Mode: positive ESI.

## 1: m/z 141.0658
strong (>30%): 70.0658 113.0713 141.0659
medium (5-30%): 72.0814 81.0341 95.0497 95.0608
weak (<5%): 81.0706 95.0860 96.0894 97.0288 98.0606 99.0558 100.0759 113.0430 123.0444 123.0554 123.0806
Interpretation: The ion is C6H9N2O2+. Retention 294 s.
Peak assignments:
- m/z 141.0659 precursor
- m/z 113.0713 C5H9N2O+ (loss of CO)
- m/z 97.0288 C5H5O2+ (loss of CH4N2)
- m/z 95.0608 C5H7N2+ (loss of CH2O2)
- m/z 81.0341 C5H5O+ (loss of CH4N2O)
- m/z 70.0658 C4H8N+ (loss of C2HNO2)

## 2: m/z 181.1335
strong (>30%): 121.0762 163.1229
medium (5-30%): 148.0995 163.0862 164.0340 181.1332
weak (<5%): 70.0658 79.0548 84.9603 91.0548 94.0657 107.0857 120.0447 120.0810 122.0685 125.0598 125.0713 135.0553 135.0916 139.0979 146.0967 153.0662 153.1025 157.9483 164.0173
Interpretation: C10H17N2O+; most likely C10H16N2O as [M+H]+. No structure assigned. Retention 295 s.
Peak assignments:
- m/z 181.1332 precursor
- m/z 163.1229 C10H15N2+ (loss of H2O)
- m/z 153.1025 C8H13N2O+ (loss of C2H4)
- m/z 121.0762 C7H9N2+ (loss of C3H8O)
- m/z 79.0548 C6H7+
- m/z 70.0658 C4H8N+
Candidates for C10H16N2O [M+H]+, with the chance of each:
- 0.10 2-(propylamino)-1-pyridin-3-ylethanol, CCCNCC(O)c1cccnc1
- 0.90 not listed

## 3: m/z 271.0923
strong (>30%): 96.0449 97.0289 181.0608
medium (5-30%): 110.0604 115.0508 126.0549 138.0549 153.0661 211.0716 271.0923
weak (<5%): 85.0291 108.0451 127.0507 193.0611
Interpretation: The ion is C11H15N2O6+. Retention 299 s.
Peak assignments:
- m/z 271.0923 precursor
- m/z 211.0716 C9H11N2O4+ (loss of C2H4O2)
- m/z 181.0608 C8H9N2O3+ (loss of C3H6O3)
- m/z 153.0661 C7H9N2O2+
- m/z 138.0549 C7H8NO2+
- m/z 127.0507 C5H7N2O2+
- m/z 126.0549 C6H8NO2+
- m/z 115.0508 C4H7N2O2+
- m/z 110.0604 C6H8NO+
- m/z 97.0289 C5H5O2+
- m/z 96.0449 C5H6NO+

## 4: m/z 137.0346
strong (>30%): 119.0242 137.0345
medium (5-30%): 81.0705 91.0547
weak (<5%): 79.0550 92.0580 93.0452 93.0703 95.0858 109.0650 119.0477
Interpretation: C6H5N2O2+; most likely C6H4N2O2 as [M+H]+. No structure assigned. Retention 302 s.
Candidates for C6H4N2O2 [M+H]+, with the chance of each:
- 0.13 Eniluracil, C#Cc1c[nH]c(=O)[nH]c1=O
- 0.06 3H-[1,3]oxazolo[4,5-b]pyridin-2-one, O=c1[nH]c2ncccc2o1
- 0.81 not listed

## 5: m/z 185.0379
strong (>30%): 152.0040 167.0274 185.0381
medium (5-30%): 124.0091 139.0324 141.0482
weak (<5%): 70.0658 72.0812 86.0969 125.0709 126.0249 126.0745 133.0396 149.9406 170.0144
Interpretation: C7H9N2O2S+; most likely C7H8N2O2S as [M+H]+. No structure assigned. Retention 303 s.
Peak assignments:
- m/z 185.0381 precursor
- m/z 167.0274 C7H7N2OS+ (loss of H2O)
- m/z 152.0040 C6H4N2OS+•
- m/z 141.0482 C6H9N2S+ (loss of CO2)
- m/z 139.0324 C6H7N2S+ (loss of CH2O2)
- m/z 133.0396 C7H5N2O+ (loss of H4OS)
- m/z 70.0658 C4H8N+
Candidates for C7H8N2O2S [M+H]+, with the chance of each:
- 0.10 3-amino-2-methylsulfanylpyridine-4-carboxylic acid, CSc1nccc(C(=O)O)c1N
- 0.90 not listed

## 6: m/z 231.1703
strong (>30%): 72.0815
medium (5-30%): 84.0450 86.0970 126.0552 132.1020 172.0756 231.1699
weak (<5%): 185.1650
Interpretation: C11H23N2O3+; most likely C11H22N2O3 as [M+H]+. No structure assigned. Class: Carboxylic acids and derivatives. Retention 307 s.
Peak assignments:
- m/z 231.1699 precursor
- m/z 132.1020 C6H14NO2+ (loss of C5H9NO)
- m/z 126.0552 C6H8NO2+
- m/z 86.0970 C5H12N+
- m/z 84.0450 C4H6NO+
- m/z 72.0815 C4H10N+

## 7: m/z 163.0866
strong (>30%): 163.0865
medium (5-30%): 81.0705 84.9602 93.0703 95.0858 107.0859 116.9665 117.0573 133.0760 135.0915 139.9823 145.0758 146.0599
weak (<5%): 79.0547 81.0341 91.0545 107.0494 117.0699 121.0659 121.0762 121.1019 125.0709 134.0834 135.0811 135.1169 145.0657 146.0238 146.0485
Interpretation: The ion is C9H11N2O+. Retention 311 s.
Peak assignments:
- m/z 163.0865 precursor
- m/z 146.0599 C9H8NO+ (loss of NH3)
- m/z 145.0758 C9H9N2+ (loss of H2O)
- m/z 135.0915 C8H11N2+ (loss of CO)
- m/z 134.0834 C8H10N2+•
- m/z 133.0760 C8H9N2+ (loss of CH2O)
- m/z 125.0709 C6H9N2O+ (loss of C3H2)
- m/z 121.0762 C7H9N2+ (loss of C2H2O)
- m/z 121.0659 C8H9O+ (loss of CH2N2)
- m/z 117.0573 C8H7N+•
- m/z 107.0859 C8H11+ (loss of CN2O)
- m/z 107.0494 C7H7O+ (loss of C2H4N2)
- m/z 95.0858 C7H11+ (loss of C2N2O)
- m/z 93.0703 C7H9+ (loss of C2H2N2O)
- m/z 91.0545 C7H7+ (loss of C2H4N2O)
- m/z 81.0705 C6H9+ (loss of C3H2N2O)
- m/z 81.0341 C5H5O+ (loss of C4H6N2)
- m/z 79.0547 C6H7+ (loss of C3H4N2O)

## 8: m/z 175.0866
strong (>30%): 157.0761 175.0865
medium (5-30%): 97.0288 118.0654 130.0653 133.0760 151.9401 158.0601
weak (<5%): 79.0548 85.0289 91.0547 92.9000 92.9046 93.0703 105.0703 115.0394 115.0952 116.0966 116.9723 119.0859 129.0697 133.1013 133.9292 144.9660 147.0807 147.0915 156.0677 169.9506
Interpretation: C10H11N2O+; most likely C10H10N2O as [M+H]+. No structure assigned. Retention 312 s.
Peak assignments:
- m/z 175.0865 precursor
- m/z 158.0601 C10H8NO+ (loss of NH3)
- m/z 157.0761 C10H9N2+ (loss of H2O)
- m/z 133.0760 C8H9N2+ (loss of C2H2O)
- m/z 130.0653 C9H8N+ (loss of CH3NO)
- m/z 119.0859 C9H11+ (loss of CN2O)
- m/z 118.0654 C8H8N+ (loss of C2H3NO)
- m/z 105.0703 C8H9+ (loss of C2H2N2O)
- m/z 91.0547 C7H7+ (loss of C3H4N2O)
Candidates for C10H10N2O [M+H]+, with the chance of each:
- 0.33 2-amino-1-(1H-indol-3-yl)ethanone, NCC(=O)c1c[nH]c2ccccc12
- 0.67 not listed

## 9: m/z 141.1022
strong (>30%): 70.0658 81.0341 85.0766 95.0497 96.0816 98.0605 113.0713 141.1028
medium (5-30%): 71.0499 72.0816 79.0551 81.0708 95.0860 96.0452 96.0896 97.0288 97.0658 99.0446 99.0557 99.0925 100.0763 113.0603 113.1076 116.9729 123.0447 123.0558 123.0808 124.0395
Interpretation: The ion is C7H13N2O+. Retention 317 s.
Peak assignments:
- m/z 141.1028 precursor
- m/z 113.1076 C6H13N2+ (loss of CO)
- m/z 113.0713 C5H9N2O+ (loss of C2H4)
- m/z 100.0763 C5H10NO+ (loss of C2H3N)
- m/z 99.0925 C5H11N2+ (loss of C2H2O)
- m/z 99.0557 C4H7N2O+ (loss of C3H6)
- m/z 98.0605 C5H8NO+ (loss of C2H5N)
- m/z 97.0658 C6H9O+ (loss of CH4N2)
- m/z 96.0816 C6H10N+ (loss of CH3NO)
- m/z 96.0452 C5H6NO+ (loss of C2H7N)
- m/z 95.0497 C6H7O+ (loss of CH6N2)
- m/z 85.0766 C4H9N2+ (loss of C3H4O)
- m/z 81.0708 C6H9+ (loss of CH4N2O)
- m/z 81.0341 C5H5O+ (loss of C2H8N2)
- m/z 79.0551 C6H7+ (loss of CH6N2O)
- m/z 72.0816 C4H10N+ (loss of C3H3NO)
- m/z 71.0499 C4H7O+ (loss of C3H6N2)
- m/z 70.0658 C4H8N+ (loss of C3H5NO)

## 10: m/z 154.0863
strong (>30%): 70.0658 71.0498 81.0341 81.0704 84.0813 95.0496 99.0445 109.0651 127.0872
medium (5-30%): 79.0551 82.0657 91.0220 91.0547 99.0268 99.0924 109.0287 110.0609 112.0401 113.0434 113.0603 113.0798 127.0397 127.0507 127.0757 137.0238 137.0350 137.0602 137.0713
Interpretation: The ion is C8H12NO2+. Retention 320 s.
Peak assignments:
- m/z 137.0602 C8H9O2+ (loss of NH3)
- m/z 127.0757 C7H11O2+ (loss of HCN)
- m/z 113.0603 C6H9O2+ (loss of C2H3N)
- m/z 112.0401 C5H6NO2+ (loss of C3H6)
- m/z 110.0609 C6H8NO+ (loss of C2H4O)
- m/z 109.0651 C7H9O+ (loss of CH3NO)
- m/z 109.0287 C6H5O2+ (loss of C2H7N)
- m/z 99.0445 C5H7O2+ (loss of C3H5N)
- m/z 95.0496 C6H7O+ (loss of C2H5NO)
- m/z 91.0547 C7H7+ (loss of CH5NO2)
- m/z 84.0813 C5H10N+ (loss of C3H2O2)
- m/z 82.0657 C5H8N+ (loss of C3H4O2)
- m/z 81.0704 C6H9+ (loss of C2H3NO2)
- m/z 81.0341 C5H5O+ (loss of C3H7NO)
- m/z 79.0551 C6H7+ (loss of C2H5NO2)
- m/z 71.0498 C4H7O+ (loss of C4H5NO)
- m/z 70.0658 C4H8N+ (loss of C4H4O2)

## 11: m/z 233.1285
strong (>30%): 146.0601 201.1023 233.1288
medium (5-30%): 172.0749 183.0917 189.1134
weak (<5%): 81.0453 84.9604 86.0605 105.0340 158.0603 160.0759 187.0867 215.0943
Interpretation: The ion is C13H17N2O2+. Retention 324 s.
Peak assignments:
- m/z 233.1288 precursor
- m/z 201.1023 C12H13N2O+ (loss of CH4O)
- m/z 183.0917 C12H11N2+ (loss of CH6O2)
- m/z 160.0759 C10H10NO+ (loss of C3H7NO)
- m/z 146.0601 C9H8NO+ (loss of C4H9NO)

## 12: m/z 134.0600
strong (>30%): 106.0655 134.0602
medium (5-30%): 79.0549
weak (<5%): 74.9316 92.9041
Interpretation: The ion is C8H8NO+. Retention 334 s.
Peak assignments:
- m/z 134.0602 precursor
- m/z 106.0655 C7H8N+ (loss of CO)
- m/z 79.0549 C6H7+ (loss of C2HNO)

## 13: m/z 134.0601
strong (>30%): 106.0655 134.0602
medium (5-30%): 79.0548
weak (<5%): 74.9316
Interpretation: The ion is C8H8NO+. Retention 358 s.
Peak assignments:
- m/z 134.0602 precursor
- m/z 106.0655 C7H8N+ (loss of CO)
- m/z 79.0548 C6H7+ (loss of C2HNO)

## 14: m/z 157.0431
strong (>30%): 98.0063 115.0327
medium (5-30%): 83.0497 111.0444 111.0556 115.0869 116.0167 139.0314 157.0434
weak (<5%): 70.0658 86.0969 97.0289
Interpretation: C6H9N2OS+; most likely C6H8N2OS as [M+H]+. No structure assigned. Retention 368 s.
Peak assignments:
- m/z 157.0434 precursor
- m/z 116.0167 C4H6NOS+ (loss of C2H3N)
- m/z 115.0327 C4H7N2S+ (loss of C2H2O)
- m/z 111.0556 C5H7N2O+ (loss of CH2S)
- m/z 98.0063 C4H4NS+ (loss of C2H5NO)
- m/z 83.0497 C5H7O+ (loss of CH2N2S)
Candidates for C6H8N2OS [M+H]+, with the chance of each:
- 0.27 N1-(4-methyl-1,3-thiazol-2-yl)acetamide, CC(=O)Nc1nc(C)cs1
- 0.05 N-(5-methyl-1,3-thiazol-4-yl)acetamide, CC(=O)Nc1ncsc1C
- 0.68 not listed

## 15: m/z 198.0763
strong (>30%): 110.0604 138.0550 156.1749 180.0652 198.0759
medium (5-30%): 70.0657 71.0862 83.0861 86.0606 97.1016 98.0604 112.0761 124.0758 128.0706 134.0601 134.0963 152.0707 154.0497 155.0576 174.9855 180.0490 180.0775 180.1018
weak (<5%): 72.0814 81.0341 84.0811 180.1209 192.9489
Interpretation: The ion is C9H12NO4+. Retention 376 s.
Peak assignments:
- m/z 198.0759 precursor
- m/z 180.0652 C9H10NO3+ (loss of H2O)
- m/z 154.0497 C7H8NO3+ (loss of C2H4O)
- m/z 152.0707 C8H10NO2+ (loss of CH2O2)
- m/z 138.0550 C7H8NO2+ (loss of C2H4O2)
- m/z 134.0601 C8H8NO+ (loss of CH2O2 + H2O)
- m/z 128.0706 C6H10NO2+ (loss of C3H2O2)
- m/z 124.0758 C7H10NO+ (loss of C2H2O3)
- m/z 112.0761 C6H10NO+ (loss of C3H2O3)
- m/z 110.0604 C6H8NO+ (loss of C3H4O3)
- m/z 98.0604 C5H8NO+
- m/z 86.0606 C4H8NO+
- m/z 84.0811 C5H10N+
- m/z 83.0861 C6H11+
- m/z 81.0341 C5H5O+
- m/z 70.0657 C4H8N+

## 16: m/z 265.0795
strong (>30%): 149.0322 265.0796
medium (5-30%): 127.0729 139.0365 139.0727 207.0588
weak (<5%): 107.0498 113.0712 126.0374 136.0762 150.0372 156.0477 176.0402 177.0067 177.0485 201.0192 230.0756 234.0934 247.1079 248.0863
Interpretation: C10H14N2NaO5+; most likely C10H14N2O5 as [M+Na]+. No structure assigned. Retention 376 s.
Peak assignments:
- m/z 265.0796 precursor
- m/z 177.0485 C3H10N2NaO5+ (loss of C7H4)
- m/z 149.0322 C5H6N2NaO2+
- m/z 139.0727 C6H12NaO2+
- m/z 139.0365 C5H8NaO3+
- m/z 107.0498 C7H7O+
Candidates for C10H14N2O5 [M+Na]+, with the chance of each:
- 0.13 Thymidine, Cc1cn(C2CC(O)C(CO)O2)c(=O)[nH]c1=O
- 0.87 not listed

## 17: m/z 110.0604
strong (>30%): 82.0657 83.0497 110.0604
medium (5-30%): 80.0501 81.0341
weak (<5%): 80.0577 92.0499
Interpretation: The ion is C6H8NO+. Retention 381 s.
Peak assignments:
- m/z 110.0604 precursor
- m/z 83.0497 C5H7O+ (loss of HCN)
- m/z 82.0657 C5H8N+ (loss of CO)
- m/z 81.0341 C5H5O+ (loss of CH3N)
- m/z 80.0501 C5H6N+ (loss of CH2O)

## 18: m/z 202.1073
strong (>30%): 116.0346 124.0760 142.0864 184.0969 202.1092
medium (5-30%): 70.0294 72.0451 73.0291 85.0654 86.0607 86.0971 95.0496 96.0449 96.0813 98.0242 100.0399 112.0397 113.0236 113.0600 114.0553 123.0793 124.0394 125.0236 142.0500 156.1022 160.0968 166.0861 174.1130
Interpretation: [M+H-H2O]+ of pantothenic acid (C9H17NO5); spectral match. CC(C)(CO)C(O)C(=O)NCCC(=O)O. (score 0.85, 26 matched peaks). Retention 407 s.
Peak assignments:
- m/z 202.1092 precursor
- m/z 184.0969 C9H14NO3+ (loss of H2O)
- m/z 174.1130 C8H16NO3+ (loss of CO)
- m/z 166.0861 C9H12NO2+ (loss of 2 H2O)
- m/z 160.0968 C7H14NO3+ (loss of C2H2O)
- m/z 156.1022 C8H14NO2+ (loss of CH2O2)
- m/z 142.0864 C7H12NO2+ (loss of C2H4O2)
- m/z 124.0760 C7H10NO+ (loss of C2H6O3)
- m/z 116.0346 C4H6NO3+ (piece *C(=O)NCCC(=O)O)
- m/z 113.0600 C6H9O2+ (loss of C3H7NO2)
- m/z 100.0399 C4H6NO2+
- m/z 98.0242 C4H4NO2+
- m/z 96.0813 C6H10N+
- m/z 95.0496 C6H7O+
- m/z 86.0971 C5H12N+
- m/z 85.0654 C5H9O+
- m/z 73.0291 C3H5O2+
- m/z 72.0451 C3H6NO+
- m/z 70.0294 C3H4NO+

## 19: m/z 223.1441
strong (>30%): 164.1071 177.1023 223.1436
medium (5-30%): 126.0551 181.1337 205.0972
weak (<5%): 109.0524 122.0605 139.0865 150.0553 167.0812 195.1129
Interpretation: The ion is C12H19N2O2+. Retention 426 s.
Peak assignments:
- m/z 223.1436 precursor
- m/z 181.1337 C10H17N2O+ (loss of C2H2O)
- m/z 177.1023 C10H13N2O+ (loss of C2H6O)
- m/z 167.0812 C8H11N2O2+ (loss of C4H8)
- m/z 164.1071 C10H14NO+ (loss of C2H5NO)
- m/z 126.0551 C6H8NO2+ (loss of C6H11N)
- m/z 122.0605 C7H8NO+

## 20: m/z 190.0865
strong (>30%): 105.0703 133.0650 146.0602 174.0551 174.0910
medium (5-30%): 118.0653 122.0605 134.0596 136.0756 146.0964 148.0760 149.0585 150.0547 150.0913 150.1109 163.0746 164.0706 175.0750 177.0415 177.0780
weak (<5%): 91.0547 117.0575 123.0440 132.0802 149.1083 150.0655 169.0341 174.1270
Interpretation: The ion is C11H12NO2+. Retention 435 s.
Peak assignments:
- m/z 177.0780 C10H11NO2+•
- m/z 174.0551 C10H8NO2+ (loss of CH4)
- m/z 164.0706 C9H10NO2+ (loss of C2H2)
- m/z 150.0547 C8H8NO2+ (loss of C3H4)
- m/z 148.0760 C9H10NO+ (loss of C2H2O)
- m/z 146.0964 C10H12N+ (loss of CO2)
- m/z 146.0602 C9H8NO+ (loss of C2H4O)
- m/z 136.0756 C8H10NO+ (loss of C3H2O)
- m/z 134.0596 C8H8NO+ (loss of C3H4O)
- m/z 133.0650 C9H9O+ (loss of C2H3NO)
- m/z 132.0802 C9H10N+ (loss of C2H2O2)
- m/z 123.0440 C7H7O2+ (loss of C4H5N)
- m/z 122.0605 C7H8NO+ (loss of C4H4O)
- m/z 118.0653 C8H8N+ (loss of C3H4O2)
- m/z 105.0703 C8H9+ (loss of C3H3NO2)
- m/z 91.0547 C7H7+ (loss of C4H5NO2)

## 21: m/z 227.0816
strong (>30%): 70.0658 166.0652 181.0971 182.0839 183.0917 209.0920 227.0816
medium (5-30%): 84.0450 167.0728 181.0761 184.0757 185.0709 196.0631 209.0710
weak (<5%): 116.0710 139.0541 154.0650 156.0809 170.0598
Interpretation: C13H11N2O2+; most likely C13H10N2O2 as [M+H]+. No structure assigned. Retention 437 s.
Peak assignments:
- m/z 227.0816 precursor
- m/z 209.0710 C13H9N2O+ (loss of H2O)
- m/z 185.0709 C11H9N2O+ (loss of C2H2O)
- m/z 184.0757 C12H10NO+ (loss of HNCO)
- m/z 183.0917 C12H11N2+ (loss of CO2)
- m/z 182.0839 C12H10N2+•
- m/z 181.0761 C12H9N2+ (loss of CH2O2)
- m/z 167.0728 C12H9N+•
- m/z 166.0652 C12H8N+ (loss of CH3NO2)
- m/z 156.0809 C11H10N+ (loss of C2HNO2)
- m/z 154.0650 C11H8N+ (loss of C2H3NO2)
- m/z 84.0450 C4H6NO+
Candidates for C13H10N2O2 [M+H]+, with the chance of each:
- 0.14 3,6-dihydroazepino[4,5-b]indole-9-carboxylic acid, O=C(O)c1ccc2[nH]c3c(c2c1)C=CNC=C3
- 0.07 Nc1ccc2[nH]c3ccc(C(=O)O)cc3c2c1 (in silico)
- 0.06 7-amino-9H-carbazole-2-carboxylic acid, Nc1ccc2c(c1)[nH]c1cc(C(=O)O)ccc12
- 0.05 1-amino-9H-carbazole-3-carboxylic acid, Nc1cc(C(=O)O)cc2c1[nH]c1ccccc12
- 0.68 not listed

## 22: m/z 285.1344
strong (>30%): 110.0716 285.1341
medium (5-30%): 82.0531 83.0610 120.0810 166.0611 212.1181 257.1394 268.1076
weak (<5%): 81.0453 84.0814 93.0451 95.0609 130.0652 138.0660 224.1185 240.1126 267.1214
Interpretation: C15H17N4O2+; most likely C15H16N4O2 as [M+H]+. No structure assigned. Class: Carboxylic acids and derivatives. Retention 441 s.
Peak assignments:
- m/z 285.1341 precursor
- m/z 268.1076 C15H14N3O2+ (loss of NH3)
- m/z 257.1394 C14H17N4O+ (loss of CO)
- m/z 212.1181 C13H14N3+ (loss of C2H3NO2)
- m/z 166.0611 C7H8N3O2+
- m/z 120.0810 C8H10N+
- m/z 110.0716 C5H8N3+
- m/z 83.0610 C4H7N2+
Candidates, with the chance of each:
- 0.58 CYCLO(-HIS-PHE), O=C1NC(Cc2cnc[nH]2)C(=O)NC1Cc1ccccc1 as [M+H]+
- 0.09 Phe-his, NC(Cc1ccccc1)C(=O)NC(Cc1cnc[nH]1)C(=O)O as [M+H-H2O]+
- 0.33 not listed

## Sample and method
Species: Streptomyces scabies
MS platform: Q Exactive
Extract: methanol
Medium: YMS
Genotype: knockout
Data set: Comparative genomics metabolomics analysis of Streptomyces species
